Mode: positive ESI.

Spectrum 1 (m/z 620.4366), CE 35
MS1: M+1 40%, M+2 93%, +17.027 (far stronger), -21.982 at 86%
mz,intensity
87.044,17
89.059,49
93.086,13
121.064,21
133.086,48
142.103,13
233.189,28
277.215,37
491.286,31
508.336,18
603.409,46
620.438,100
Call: C32H62NO10+; most likely C32H58O10 as [M+NH4]+. No structure assigned. Observed at 0.5 min.
Assigned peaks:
  87.044 C4H7O2+
  89.059 C4H9O2+
  121.064 C8H9O+
  133.086 C6H13O3+
  233.189 C16H25O+
  277.215 C18H29O2+
  508.336 C29H48O7+•
  603.409 C32H59O10+ (NH3 lost)
  620.438 precursor
Ranked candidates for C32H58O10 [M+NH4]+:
  0.36 Igepal CA, CC(C)(C)CC(C)(C)c1ccc(OCCOCCOCCOCCOCCOCCOCCOCCOCCO)cc1
  0.17 CCCCCCCCc1ccc(OCCOCCOCCOCCOCCOCCOCCOCCOCCO)cc1
  0.03 CCCCCCCCc1ccccc1OCCOCCOCCOCCOCCOCCOCCOCCOCCO
  0.44 other

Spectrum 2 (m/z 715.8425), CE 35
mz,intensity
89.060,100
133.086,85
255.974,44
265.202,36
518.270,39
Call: No annotation. Observed at 0.6 min.

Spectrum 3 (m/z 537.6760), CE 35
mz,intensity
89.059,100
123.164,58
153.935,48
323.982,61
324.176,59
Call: No confident match or formula. Observed at 0.6 min.

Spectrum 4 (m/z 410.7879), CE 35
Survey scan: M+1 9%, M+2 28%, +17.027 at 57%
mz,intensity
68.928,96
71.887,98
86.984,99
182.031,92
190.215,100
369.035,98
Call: No annotation. Observed at 0.6 min.

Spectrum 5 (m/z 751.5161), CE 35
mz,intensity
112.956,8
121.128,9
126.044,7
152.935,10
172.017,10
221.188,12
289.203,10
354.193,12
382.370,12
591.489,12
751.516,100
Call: No confident match or formula. Observed at 0.6 min.

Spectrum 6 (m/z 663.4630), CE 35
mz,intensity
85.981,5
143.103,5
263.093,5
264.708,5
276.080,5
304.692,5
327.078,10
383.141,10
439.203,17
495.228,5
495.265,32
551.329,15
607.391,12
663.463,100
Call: No confident match or formula. Observed at 0.7 min.

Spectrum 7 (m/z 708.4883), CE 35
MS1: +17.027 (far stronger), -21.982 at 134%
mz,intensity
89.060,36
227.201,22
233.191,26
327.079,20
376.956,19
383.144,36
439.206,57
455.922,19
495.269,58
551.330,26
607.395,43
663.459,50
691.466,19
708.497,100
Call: Unassigned. Observed at 0.8 min.

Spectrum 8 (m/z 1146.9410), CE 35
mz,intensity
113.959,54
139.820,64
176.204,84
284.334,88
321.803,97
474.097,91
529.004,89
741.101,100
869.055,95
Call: Not annotated. Observed at 0.9 min.

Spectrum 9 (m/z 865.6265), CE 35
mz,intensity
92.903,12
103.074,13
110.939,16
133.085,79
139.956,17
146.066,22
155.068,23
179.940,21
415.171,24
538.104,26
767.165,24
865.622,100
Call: No confident match or formula. Observed at 0.9 min.

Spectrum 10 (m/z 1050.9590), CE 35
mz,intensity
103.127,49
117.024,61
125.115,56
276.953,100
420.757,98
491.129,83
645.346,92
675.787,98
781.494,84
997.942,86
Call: Not annotated. Observed at 1.0 min.

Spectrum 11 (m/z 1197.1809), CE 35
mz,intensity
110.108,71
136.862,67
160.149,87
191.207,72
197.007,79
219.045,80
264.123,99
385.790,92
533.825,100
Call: Unknown. Observed at 1.0 min.

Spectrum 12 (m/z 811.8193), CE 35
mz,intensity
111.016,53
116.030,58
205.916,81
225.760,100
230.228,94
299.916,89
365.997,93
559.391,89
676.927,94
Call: Not annotated. Observed at 1.0 min.

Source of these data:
MS platform: Obitrap ID-X Tribrid
Study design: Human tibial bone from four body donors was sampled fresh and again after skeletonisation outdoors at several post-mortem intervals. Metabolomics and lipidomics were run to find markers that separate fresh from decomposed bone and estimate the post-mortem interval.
Method: reversed-phase C18, positive ESI, lipidomics
Run type: pooled QC
This injection: material: Bone
Title: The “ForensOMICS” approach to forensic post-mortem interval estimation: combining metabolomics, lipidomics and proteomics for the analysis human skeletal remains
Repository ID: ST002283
